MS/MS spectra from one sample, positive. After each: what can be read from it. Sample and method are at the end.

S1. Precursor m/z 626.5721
327.2864(36%); 339.2885(35%) = C21H39O3+; 353.3072(10%) = C22H41O3+; 591.5324(100%) = C38H71O4+; 609.5601(4%); 626.5663(47%) = precursor
ID: C38H76NO5+; most likely C38H72O5 as [M+NH4]+. No structure assigned. Likely class: Glycerolipids. Retention time: 489 s.

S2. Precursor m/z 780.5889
203.1788(1%) = C15H23+; 322.3479(1%) = C22H44N+; 335.3310(1%) = C23H43O+; 361.2733(21%) = C23H37O3+; 389.3056(2%); 392.2935(1%); 420.3227(15%) = C22H47NO4P+; 484.2853(3%) = C25H43NO6P+; 597.4830(2%); 639.5668(9%); 721.4702(2%); 762.5658(1%); 762.5857(1%); 780.5842(100%) = precursor
ID: Level 3: C45H82NO7P | [M+H]+ | PE O-40:5 or isomer. Only the total of carbons and double bonds is known. Class: ether phosphatidylethanolamine. Retention time: 469 s.

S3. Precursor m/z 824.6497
184.0738(17%) = C5H15NO4P+; 185.0774(1%); 652.5916(2%); 776.5939(5%) = C46H83NO6P+; 813.6826(16%); 824.6501(100%) = precursor
ID: ether phosphatidylcholine; PC O-40:4; C48H90NO7P; [M+H]+. Retention time: 457 s.

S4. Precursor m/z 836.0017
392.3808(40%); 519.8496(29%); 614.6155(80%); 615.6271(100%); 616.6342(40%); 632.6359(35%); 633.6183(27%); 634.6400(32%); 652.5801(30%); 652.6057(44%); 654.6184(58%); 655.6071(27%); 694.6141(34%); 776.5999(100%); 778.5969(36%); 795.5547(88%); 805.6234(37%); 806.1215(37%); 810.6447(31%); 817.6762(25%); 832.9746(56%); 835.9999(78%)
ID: Unassigned. Retention time: 491 s.

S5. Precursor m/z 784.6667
184.0735(6%); 264.2687(19%) = C18H34N+; 586.5903(12%) = C40H76NO+; 604.6003(47%) = C40H78NO2+; 622.6120(7%) = C40H80NO3+; 766.6526(100%) = C46H88NO7+; 784.6584(52%) = precursor
ID: Formula only (level 4): C46H89NO8, [M+H]+. Retention time: 473 s.

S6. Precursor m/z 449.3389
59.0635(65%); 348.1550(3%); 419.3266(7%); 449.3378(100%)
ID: No confident match or formula. Retention time: 468 s.

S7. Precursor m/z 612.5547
313.2742(70%) = C19H37O3+; 339.2899(68%) = C21H39O3+; 577.5182(100%) = C37H69O4+; 595.5281(11%) = C37H71O5+; 612.5541(29%) = precursor
ID: diacylglycerol; DG 16:0_18:1; C37H70O5; [M+NH4]+. Chain lengths come from the fragments; sn-positions and double-bond positions are open. Retention time: 476 s.

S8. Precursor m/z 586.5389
313.2738(51%) = C19H37O3+; 551.5016(100%) = C35H67O4+; 569.5112(5%) = C35H69O5+; 586.5375(25%) = precursor
ID: DG 16:0_16:0, C35H68O5, [M+NH4]+; diacylglycerol by its class-specific fragments. The spectrum gives chain length, not branching or attachment site. Retention time: 473 s.

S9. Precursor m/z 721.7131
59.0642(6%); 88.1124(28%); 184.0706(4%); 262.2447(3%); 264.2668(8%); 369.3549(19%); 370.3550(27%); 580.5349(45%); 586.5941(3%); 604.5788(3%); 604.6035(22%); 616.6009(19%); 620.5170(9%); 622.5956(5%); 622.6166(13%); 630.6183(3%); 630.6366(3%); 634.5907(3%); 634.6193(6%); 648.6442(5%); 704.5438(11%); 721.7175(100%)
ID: No annotation. Retention time: 501 s.

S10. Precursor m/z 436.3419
113.1342(5%); 149.0230(59%) = C8H5O3+; 167.0348(9%) = C8H7O4+; 279.1594(11%) = C16H23O4+; 391.2841(72%) = C24H39O4+; 436.3405(100%) = precursor
ID: C26H46NO4+; most likely C26H42O4 as [M+NH4]+. No structure assigned. Likely class: Benzene and substituted derivatives. Retention time: 504 s.

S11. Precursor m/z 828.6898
184.0735(10%); 264.2682(13%) = C18H34N+; 618.6152(6%) = C41H80NO2+; 630.6166(32%) = C42H80NO2+; 632.6302(5%); 648.6270(40%) = C42H82NO3+; 666.6355(4%); 810.6777(100%) = C48H92NO8+; 828.6832(99%) = precursor
ID: Formula only (level 4): C48H93NO9, [M+H]+. Retention time: 491 s.

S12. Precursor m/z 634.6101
250.2530(4%) = C17H32N+; 262.2535(38%) = C18H32N+; 280.2630(5%) = C18H34NO+; 598.5906(10%) = C41H76NO+; 616.6019(100%) = C41H78NO2+; 634.6116(30%) = precursor
ID: C41H80NO3+; most likely C41H79NO3 as [M+H]+. No structure assigned. Retention time: 497 s.

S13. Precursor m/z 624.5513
325.2738(18%) = C20H37O3+; 327.2911(27%) = C20H39O3+; 337.2746(27%) = C21H37O3+; 339.2915(28%) = C21H39O3+; 589.5184(100%) = C38H69O4+; 607.5271(5%) = C38H71O5+; 624.5521(48%) = precursor
ID: Level 3: DG 35:2 | C38H70O5 | [M+NH4]+. Sum composition; the individual chains are not resolved. Retention time: 468 s.

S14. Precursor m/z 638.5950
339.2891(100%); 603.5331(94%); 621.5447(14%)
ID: Unknown. Retention time: 479 s.

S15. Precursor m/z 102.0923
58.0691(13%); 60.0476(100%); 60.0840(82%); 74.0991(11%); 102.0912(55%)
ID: Unassigned. Retention time: 452 s.

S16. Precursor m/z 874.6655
184.0728(10%) = C5H15NO4P+; 691.5877(1%); 815.5876(3%); 816.6821(18%); 874.6635(100%) = precursor
ID: ether phosphatidylcholine; PC O-44:7; C52H92NO7P; [M+H]+. Retention time: 469 s.

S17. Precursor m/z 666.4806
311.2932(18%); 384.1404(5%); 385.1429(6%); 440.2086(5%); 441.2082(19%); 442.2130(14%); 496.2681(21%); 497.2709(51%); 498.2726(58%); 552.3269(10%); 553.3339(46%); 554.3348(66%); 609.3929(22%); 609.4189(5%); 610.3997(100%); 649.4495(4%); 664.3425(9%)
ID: Not annotated. Retention time: 455 s.

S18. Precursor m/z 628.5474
183.1731(2%); 313.2750(2%) = C19H37O3+; 355.2847(36%) = C21H39O4+; 383.3167(27%) = C23H43O4+; 411.3470(29%) = C25H47O4+; 439.3784(9%) = C27H51O4+; 467.4091(19%) = C29H55O4+; 495.4414(15%) = C31H59O4+; 523.4713(10%) = C33H63O4+; 551.5041(3%) = C35H67O4+; 593.5504(6%); 628.5500(100%) = precursor
ID: [M+NH4]+ of TG 34:0, C37H70O6 (rule-based lipid annotation). Only the total of carbons and double bonds is known. Retention time: 496 s.

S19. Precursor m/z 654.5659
239.2342(1%); 264.2669(2%); 300.2899(1%) = C18H38NO2+; 339.2881(2%) = C21H39O3+; 355.2844(31%) = C21H39O4+; 381.2978(25%); 383.3147(8%) = C23H43O4+; 409.3299(15%) = C25H45O4+; 411.3475(2%) = C25H47O4+; 437.3621(15%) = C27H49O4+; 439.3752(3%); 465.3917(7%) = C29H53O4+; 467.4115(4%) = C29H55O4+; 493.4273(2%) = C31H57O4+; 521.4539(10%) = C33H61O4+; 549.4824(18%); 577.5208(6%) = C37H69O4+; 618.6274(3%); 619.5668(5%); 636.6296(11%); 637.3223(3%); 654.5646(100%) = precursor
ID: triacylglycerol; TG 36:1; C39H72O6; [M+NH4]+. Sum composition; the individual chains are not resolved. Retention time: 501 s.

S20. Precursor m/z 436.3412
149.0242(66%) = C8H5O3+; 167.0319(15%); 261.1535(7%); 279.1584(13%) = C16H23O4+; 391.2852(66%) = C24H39O4+; 436.3410(100%) = precursor
ID: C26H46NO4+; most likely C26H42O4 as [M+NH4]+. No structure assigned. Likely class: Benzene and substituted derivatives. Retention time: 450 s.

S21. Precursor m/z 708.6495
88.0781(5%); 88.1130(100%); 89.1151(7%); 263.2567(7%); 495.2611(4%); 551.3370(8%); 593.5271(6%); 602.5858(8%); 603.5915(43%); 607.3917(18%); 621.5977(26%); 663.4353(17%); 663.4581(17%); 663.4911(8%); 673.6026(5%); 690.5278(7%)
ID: Not annotated. Retention time: 484 s.

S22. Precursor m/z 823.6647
640.5984(11%); 764.5898(22%) = C43H84NNaO6P+; 823.6616(100%) = precursor
ID: C46H93N2NaO6P+; most likely C46H93N2O6P as [M+Na]+. No structure assigned. Likely class: Sphingolipids. Retention time: 477 s.

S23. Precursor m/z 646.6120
262.2526(24%) = C18H32N+; 264.2687(16%) = C18H34N+; 610.5908(9%) = C42H76NO+; 628.6016(100%) = C42H78NO2+; 646.6110(29%) = precursor
ID: The ion is C42H80NO3+. Likely class: Sphingolipids. Retention time: 486 s.

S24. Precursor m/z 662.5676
271.2437(5%) = C20H31+; 289.2559(6%); 313.2784(4%); 337.2758(23%) = C21H37O3+; 339.2899(52%) = C21H39O3+; 363.2901(21%) = C23H39O3+; 365.3065(6%) = C23H41O3+; 627.5354(61%) = C41H71O4+; 644.5919(10%); 645.5438(42%) = C41H73O5+; 662.5692(100%) = precursor
ID: DG 38:4, C41H72O5, [M+NH4]+; diacylglycerol by its class-specific fragments. Retention time: 470 s.

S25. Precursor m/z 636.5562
337.2744(65%) = C21H37O3+; 339.2905(73%) = C21H39O3+; 601.5187(100%) = C39H69O4+; 619.5294(29%) = C39H71O5+; 636.5571(53%) = precursor
ID: DG 18:1_18:2, C39H70O5, [M+NH4]+; diacylglycerol by its class-specific fragments. Chain lengths come from the fragments; sn-positions and double-bond positions are open. Retention time: 457 s.

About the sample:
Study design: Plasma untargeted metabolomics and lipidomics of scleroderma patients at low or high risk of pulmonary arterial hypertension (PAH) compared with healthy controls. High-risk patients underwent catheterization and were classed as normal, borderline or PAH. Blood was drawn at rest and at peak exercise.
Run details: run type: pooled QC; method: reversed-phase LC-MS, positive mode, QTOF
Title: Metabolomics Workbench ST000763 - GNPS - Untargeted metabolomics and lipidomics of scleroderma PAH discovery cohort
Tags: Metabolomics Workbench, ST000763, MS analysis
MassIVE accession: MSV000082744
